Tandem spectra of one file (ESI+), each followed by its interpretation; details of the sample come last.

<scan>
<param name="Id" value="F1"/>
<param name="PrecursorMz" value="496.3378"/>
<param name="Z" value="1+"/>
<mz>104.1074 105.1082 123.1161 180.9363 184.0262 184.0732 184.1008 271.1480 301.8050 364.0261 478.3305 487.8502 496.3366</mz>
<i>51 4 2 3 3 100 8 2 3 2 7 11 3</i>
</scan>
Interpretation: [M+H]+ of LPC 16:0, C24H50NO7P (rule-based lipid annotation). Eluted at 1.9 min. Energy setting: 20.
Fragment ions: 104.1074: C5H14NO+ | 184.0732: C5H15NO4P+ | 478.3305: C24H49NO6P+ | 496.3366: precursor

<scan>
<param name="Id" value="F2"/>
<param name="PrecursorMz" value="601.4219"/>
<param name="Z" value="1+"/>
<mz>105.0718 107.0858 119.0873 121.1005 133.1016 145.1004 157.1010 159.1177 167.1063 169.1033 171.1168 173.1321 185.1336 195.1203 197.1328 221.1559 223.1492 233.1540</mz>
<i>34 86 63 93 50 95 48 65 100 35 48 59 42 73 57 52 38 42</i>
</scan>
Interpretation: The ion is C40H57O4+. Likely class: Prenol lipids. (p = 1.00). Eluted at 2.6 min. Energy setting: 20.
Fragment ions: 107.0858: C8H11+ | 133.1016: C10H13+ | 145.1004: C11H13+ | 157.1010: C12H13+ | 159.1177: C12H15+ | 167.1063: C10H15O2+ | 171.1168: C13H15+ | 173.1321: C13H17+ | 197.1328: C15H17+ | 223.1492: C17H19+ | 233.1540: C15H21O2+

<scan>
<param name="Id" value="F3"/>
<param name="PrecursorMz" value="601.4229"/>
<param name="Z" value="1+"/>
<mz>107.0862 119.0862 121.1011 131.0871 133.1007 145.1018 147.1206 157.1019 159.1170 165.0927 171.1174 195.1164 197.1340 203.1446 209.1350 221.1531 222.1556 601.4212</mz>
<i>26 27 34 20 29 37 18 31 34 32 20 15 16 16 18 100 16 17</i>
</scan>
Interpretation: The ion is C40H57O4+. Likely class: Prenol lipids. (p = 0.99). Eluted at 2.7 min. Energy setting: 20.
Fragment ions: 107.0862: C8H11+ | 119.0862: C9H11+ | 133.1007: C10H13+ | 145.1018: C11H13+ | 157.1019: C12H13+ | 159.1170: C12H15+ | 171.1174: C13H15+ | 195.1164: C15H15+ | 221.1531: C14H21O2+ | 601.4212: precursor

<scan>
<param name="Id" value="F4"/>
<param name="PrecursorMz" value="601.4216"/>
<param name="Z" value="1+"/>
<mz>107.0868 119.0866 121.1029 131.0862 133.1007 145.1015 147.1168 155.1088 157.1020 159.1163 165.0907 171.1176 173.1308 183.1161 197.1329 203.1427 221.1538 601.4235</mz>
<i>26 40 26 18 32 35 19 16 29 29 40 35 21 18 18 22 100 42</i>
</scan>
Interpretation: The ion is C40H57O4+. Likely class: Prenol lipids. (p = 0.98). Eluted at 2.7 min. Energy setting: 20.
Fragment ions: 131.0862: C10H11+ | 133.1007: C10H13+ | 145.1015: C11H13+ | 147.1168: C11H15+ | 157.1020: C12H13+ | 159.1163: C12H15+ | 165.0907: C10H13O2+ | 171.1176: C13H15+ | 183.1161: C14H15+ | 197.1329: C15H17+ | 203.1427: C14H19O+ | 221.1538: C14H21O2+ | 601.4235: precursor

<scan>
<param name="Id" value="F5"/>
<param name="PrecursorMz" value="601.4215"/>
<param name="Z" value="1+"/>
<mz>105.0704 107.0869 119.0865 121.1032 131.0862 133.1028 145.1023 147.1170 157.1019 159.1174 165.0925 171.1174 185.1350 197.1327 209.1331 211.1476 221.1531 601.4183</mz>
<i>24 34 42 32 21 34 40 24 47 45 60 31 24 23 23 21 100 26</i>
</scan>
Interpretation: The ion is C40H57O4+. Likely class: Prenol lipids. (p = 0.99). Eluted at 2.7 min. Energy setting: 20.
Fragment ions: 105.0704: C8H9+ | 119.0865: C9H11+ | 131.0862: C10H11+ | 147.1170: C11H15+ | 157.1019: C12H13+ | 159.1174: C12H15+ | 171.1174: C13H15+ | 197.1327: C15H17+ | 209.1331: C16H17+ | 211.1476: C16H19+ | 221.1531: C14H21O2+ | 601.4183: precursor

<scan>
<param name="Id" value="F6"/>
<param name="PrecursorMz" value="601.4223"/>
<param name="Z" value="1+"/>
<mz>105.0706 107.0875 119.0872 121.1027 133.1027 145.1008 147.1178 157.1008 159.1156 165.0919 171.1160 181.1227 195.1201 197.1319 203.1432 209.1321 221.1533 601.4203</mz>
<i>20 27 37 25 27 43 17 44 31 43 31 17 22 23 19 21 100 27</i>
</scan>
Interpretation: The ion is C40H57O4+. Likely class: Prenol lipids. (p = 0.99). Eluted at 2.7 min. Energy setting: 20.
Fragment ions: 105.0706: C8H9+ | 145.1008: C11H13+ | 147.1178: C11H15+ | 157.1008: C12H13+ | 165.0919: C10H13O2+ | 171.1160: C13H15+ | 181.1227: C11H17O2+ | 197.1319: C15H17+ | 203.1432: C14H19O+ | 209.1321: C16H17+ | 221.1533: C14H21O2+ | 601.4203: precursor

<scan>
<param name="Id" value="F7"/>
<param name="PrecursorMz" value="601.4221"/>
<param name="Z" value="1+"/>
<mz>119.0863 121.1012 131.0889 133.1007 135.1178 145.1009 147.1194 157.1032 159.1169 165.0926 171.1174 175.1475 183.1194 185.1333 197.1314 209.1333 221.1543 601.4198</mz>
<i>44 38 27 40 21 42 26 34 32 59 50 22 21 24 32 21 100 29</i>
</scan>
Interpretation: The ion is C40H57O4+. Likely class: Prenol lipids. (p = 0.98). Eluted at 2.8 min. Energy setting: 20.
Fragment ions: 119.0863: C9H11+ | 133.1007: C10H13+ | 135.1178: C10H15+ | 145.1009: C11H13+ | 159.1169: C12H15+ | 171.1174: C13H15+ | 175.1475: C13H19+ | 185.1333: C14H17+ | 209.1333: C16H17+ | 221.1543: C14H21O2+ | 601.4198: precursor

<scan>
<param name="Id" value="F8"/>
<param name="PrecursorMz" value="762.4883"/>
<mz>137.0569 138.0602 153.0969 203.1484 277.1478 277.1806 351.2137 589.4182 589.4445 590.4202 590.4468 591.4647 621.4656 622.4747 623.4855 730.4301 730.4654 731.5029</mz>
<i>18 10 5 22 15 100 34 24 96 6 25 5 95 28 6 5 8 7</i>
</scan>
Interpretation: No confident match or formula. Eluted at 2.8 min. Energy setting: 20.

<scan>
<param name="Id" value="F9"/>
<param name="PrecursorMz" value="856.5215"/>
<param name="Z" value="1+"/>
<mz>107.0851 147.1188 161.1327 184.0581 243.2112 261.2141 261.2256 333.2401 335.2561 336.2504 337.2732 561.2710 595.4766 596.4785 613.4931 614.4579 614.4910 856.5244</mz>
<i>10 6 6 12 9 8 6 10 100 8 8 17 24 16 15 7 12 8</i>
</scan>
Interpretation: Lipid: SQDG 18:3_18:3 (C45H74O12S, [M+NH4]+). Chain lengths come from the fragments; sn-positions and double-bond positions are open. Eluted at 3.3 min. Energy setting: 20.
Fragment ions: 107.0851: C8H11+ | 161.1327: C12H17+ | 243.2112: C18H27+ | 261.2256: C15H33OS+ | 337.2732: C21H37O3+ | 561.2710: C27H45O10S+ | 596.4785: C39H64O4+• | 856.5244: precursor

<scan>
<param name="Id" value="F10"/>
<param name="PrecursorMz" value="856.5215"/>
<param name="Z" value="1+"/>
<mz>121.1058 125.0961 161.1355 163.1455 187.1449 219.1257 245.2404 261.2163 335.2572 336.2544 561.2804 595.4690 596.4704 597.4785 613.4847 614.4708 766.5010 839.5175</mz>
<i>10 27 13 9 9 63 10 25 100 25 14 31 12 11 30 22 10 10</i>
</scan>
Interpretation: Precursor ion composition C45H78NO12S+; no structure assigned. Eluted at 3.3 min. Energy setting: 20.
Fragment ions: 125.0961: C8H13O+ | 161.1355: C9H21S+ | 219.1257: C13H17NO2+• | 335.2572: C21H35O3+ | 336.2544: C20H34NO3+

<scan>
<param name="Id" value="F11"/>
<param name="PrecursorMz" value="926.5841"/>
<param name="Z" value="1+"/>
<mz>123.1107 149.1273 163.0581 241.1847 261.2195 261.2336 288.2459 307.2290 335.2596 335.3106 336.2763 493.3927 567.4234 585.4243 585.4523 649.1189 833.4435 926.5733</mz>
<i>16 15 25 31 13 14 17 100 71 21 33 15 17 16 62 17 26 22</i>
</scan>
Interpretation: Formula only (level 4): ion C49H84NO15+; adduct uncertain. Eluted at 3.3 min. Energy setting: 20.
Fragment ions: 288.2459: C20H32O+• | 307.2290: C22H29N+• | 335.2596: C21H35O3+ | 493.3927: C33H51NO2+• | 567.4234: C33H59O7+ | 585.4243: C32H59NO8+• | 585.4523: C37H61O5+ | 926.5733: precursor

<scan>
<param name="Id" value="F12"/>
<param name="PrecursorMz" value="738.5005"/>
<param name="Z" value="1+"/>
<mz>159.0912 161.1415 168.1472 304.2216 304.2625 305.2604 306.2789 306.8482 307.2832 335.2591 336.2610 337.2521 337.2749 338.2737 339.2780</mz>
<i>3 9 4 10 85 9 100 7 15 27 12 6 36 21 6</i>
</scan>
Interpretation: C41H73NO8P+; most likely C41H72NO8P as [M+H]+. No structure assigned. Likely class: Glycerophospholipids. (p = 0.93). Eluted at 3.3 min. Energy setting: 20.
Fragment ions: 304.2625: C20H34NO+ | 306.2789: C20H36NO+ | 335.2591: C21H35O3+ | 337.2521: C24H33O+ | 337.2749: C21H37O3+
Structure candidates for C41H72NO8P [M+H]+, most likely first: CCC=CCC=CCC=CCCCCCCCC(=O)OCC(O)COP(=O)(O)OCCNC(=O)CCCCCCCC=CCC=CCCCCC (30%) | none of these (70%)

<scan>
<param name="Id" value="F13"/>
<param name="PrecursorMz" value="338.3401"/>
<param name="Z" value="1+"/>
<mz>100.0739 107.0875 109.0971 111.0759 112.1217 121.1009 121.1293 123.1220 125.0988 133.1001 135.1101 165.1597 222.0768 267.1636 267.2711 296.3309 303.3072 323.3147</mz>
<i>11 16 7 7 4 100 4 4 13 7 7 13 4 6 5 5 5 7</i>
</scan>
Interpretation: The ion is C22H44NO+. (p = 0.95). Eluted at 3.3 min. Energy setting: 20.
Fragment ions: 296.3309: C20H42N+

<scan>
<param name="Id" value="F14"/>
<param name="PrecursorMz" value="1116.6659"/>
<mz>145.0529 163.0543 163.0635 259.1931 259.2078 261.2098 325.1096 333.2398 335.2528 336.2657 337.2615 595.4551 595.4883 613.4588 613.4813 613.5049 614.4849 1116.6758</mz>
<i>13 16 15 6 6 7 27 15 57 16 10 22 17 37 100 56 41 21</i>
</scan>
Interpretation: No annotation. Eluted at 3.4 min. Energy setting: 20.

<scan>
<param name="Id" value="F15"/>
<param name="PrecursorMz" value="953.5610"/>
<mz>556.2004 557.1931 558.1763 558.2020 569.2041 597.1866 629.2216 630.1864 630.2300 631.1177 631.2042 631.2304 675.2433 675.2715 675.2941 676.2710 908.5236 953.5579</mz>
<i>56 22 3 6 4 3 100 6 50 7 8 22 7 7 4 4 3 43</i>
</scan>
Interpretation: No annotation. Eluted at 3.5 min. Energy setting: 20.

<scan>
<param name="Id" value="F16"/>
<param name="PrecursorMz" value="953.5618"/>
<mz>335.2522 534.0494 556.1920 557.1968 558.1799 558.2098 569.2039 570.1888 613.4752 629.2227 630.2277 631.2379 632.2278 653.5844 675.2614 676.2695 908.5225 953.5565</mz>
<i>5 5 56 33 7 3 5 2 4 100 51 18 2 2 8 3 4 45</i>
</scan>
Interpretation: No annotation. Eluted at 3.5 min. Energy setting: 20.

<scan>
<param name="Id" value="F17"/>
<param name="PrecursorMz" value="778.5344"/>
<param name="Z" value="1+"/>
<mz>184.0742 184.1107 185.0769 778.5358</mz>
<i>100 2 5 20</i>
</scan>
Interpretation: C44H77NO8P+; most likely C44H76NO8P as [M+H]+. No structure assigned. Likely class: Glycerophospholipids. (p = 0.96). Eluted at 3.6 min. Energy setting: 20.
Fragment ions: 184.0742: C5H15NO4P+ | 778.5358: precursor

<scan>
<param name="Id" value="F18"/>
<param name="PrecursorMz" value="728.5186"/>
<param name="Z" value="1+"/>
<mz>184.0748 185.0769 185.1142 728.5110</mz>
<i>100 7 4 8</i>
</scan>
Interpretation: phosphatidylcholine; PC 32:3; C40H74NO8P; [M+H]+. Only the total of carbons and double bonds is known. Eluted at 3.6 min. Energy setting: 20.
Fragment ions: 184.0748: C12H10NO+

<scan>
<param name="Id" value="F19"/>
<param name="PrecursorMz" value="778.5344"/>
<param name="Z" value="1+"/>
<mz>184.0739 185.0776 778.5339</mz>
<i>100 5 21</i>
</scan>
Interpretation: Level 3: PC 36:6 | C44H76NO8P | [M+H]+. Sum composition; the individual chains are not resolved. Eluted at 3.6 min. Energy setting: 20.
Fragment ions: 184.0739: C5H15NO4P+ | 778.5339: precursor

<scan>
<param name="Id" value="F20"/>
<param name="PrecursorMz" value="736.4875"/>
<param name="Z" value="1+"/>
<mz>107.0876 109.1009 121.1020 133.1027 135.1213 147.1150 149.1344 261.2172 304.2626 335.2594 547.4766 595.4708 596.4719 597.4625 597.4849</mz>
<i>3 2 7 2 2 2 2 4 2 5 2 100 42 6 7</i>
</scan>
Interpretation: phosphatidylethanolamine; PE 36:6; C41H70NO8P; [M+H]+. Only the total of carbons and double bonds is known. Eluted at 3.6 min. Energy setting: 20.
Fragment ions: 335.2594: C21H35O3+ | 597.4625: C35H66O5P+ | 597.4849: C39H65O4+

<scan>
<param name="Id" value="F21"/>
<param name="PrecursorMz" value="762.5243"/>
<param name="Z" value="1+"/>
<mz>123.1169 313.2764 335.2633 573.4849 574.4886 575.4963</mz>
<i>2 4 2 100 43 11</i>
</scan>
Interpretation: PG 34:3, C40H73O10P, [M+NH4]+; phosphatidylglycerol (or its isomer BMP) by its class-specific fragments. Only the total of carbons and double bonds is known. Eluted at 3.7 min. Energy setting: 20.
Fragment ions: 573.4849: C37H65O4+

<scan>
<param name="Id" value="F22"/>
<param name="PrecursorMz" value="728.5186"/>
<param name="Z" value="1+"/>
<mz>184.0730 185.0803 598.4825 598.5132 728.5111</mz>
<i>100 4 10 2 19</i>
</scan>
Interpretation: phosphatidylcholine; PC 32:3; C40H74NO8P; [M+H]+. Eluted at 3.7 min. Energy setting: 20.
Fragment ions: 184.0730: C5H15NO4P+ | 185.0803: C9H13O4+

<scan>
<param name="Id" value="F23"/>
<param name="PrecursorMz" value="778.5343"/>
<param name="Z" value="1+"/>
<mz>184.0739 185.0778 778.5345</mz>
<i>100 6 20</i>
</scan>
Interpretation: C44H77NO8P+; most likely C44H76NO8P as [M+H]+. No structure assigned. Likely class: Glycerophospholipids. (p = 0.96). Eluted at 3.7 min. Energy setting: 20.
Fragment ions: 184.0739: C5H15NO4P+ | 778.5345: precursor

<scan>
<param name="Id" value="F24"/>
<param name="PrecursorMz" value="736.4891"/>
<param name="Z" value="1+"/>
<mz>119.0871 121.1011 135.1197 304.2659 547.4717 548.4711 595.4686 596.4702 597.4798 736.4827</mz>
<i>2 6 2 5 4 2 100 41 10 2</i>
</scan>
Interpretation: PE 36:6, C41H70NO8P, [M+H]+; phosphatidylethanolamine by its class-specific fragments. Eluted at 3.7 min. Energy setting: 20.

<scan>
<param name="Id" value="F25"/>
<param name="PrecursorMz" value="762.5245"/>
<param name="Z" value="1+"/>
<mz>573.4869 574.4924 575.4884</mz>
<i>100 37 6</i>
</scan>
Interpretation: Lipid: PG 34:3 (C40H73O10P, [M+NH4]+). Sum composition; the individual chains are not resolved. Eluted at 3.7 min. Energy setting: 20.
Fragment ions: 573.4869: C37H65O4+ | 575.4884: C33H67O7+

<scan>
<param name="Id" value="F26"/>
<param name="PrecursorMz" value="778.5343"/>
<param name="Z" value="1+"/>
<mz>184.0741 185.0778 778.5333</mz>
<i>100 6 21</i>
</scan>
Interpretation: C44H77NO8P+; most likely C44H76NO8P as [M+H]+. No structure assigned. Likely class: Glycerophospholipids. (p = 0.96). Eluted at 3.7 min. Energy setting: 20.
Fragment ions: 184.0741: C5H15NO4P+ | 778.5333: precursor

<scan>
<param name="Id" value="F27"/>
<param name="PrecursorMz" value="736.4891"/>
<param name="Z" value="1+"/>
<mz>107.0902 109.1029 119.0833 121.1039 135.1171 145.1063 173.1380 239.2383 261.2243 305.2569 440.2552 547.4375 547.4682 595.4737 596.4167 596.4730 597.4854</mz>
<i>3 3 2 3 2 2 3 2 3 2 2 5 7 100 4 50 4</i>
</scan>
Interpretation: Lipid: PE 36:6 (C41H70NO8P, [M+H]+). Eluted at 3.7 min. Energy setting: 20.
Fragment ions: 547.4375: C34H59O5+ | 595.4737: C39H63O4+

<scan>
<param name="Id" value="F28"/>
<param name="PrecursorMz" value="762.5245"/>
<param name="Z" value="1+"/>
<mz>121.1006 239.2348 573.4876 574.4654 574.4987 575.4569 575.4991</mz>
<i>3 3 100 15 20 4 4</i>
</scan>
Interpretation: The ion is C40H77NO10P+. Likely class: Glycerophospholipids. (p = 0.98). Eluted at 3.7 min. Energy setting: 20.
Fragment ions: 573.4876: C37H65O4+ | 574.4654: C32H64NO7+ | 574.4987: C33H69NO4P+

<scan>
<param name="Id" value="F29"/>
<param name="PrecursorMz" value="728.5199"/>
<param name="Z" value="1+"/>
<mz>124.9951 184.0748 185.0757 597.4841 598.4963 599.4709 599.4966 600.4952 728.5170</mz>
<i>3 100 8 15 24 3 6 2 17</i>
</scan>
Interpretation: Lipid: PC 32:3 (C40H74NO8P, [M+H]+). Only the total of carbons and double bonds is known. Eluted at 3.7 min. Energy setting: 20.
Fragment ions: 184.0748: C12H10NO+ | 597.4841: C32H70O7P+ | 598.4963: C35H69NO4P+ | 728.5170: precursor

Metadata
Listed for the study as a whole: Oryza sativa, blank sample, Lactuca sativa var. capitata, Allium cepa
Mass spectrometer: Waters Xevo G2 Q-Tof
This injection: growth med: soil (promix and vermiculite); cultivar: Katsura ooshirouri; organism: Cucumis melo
Dataset: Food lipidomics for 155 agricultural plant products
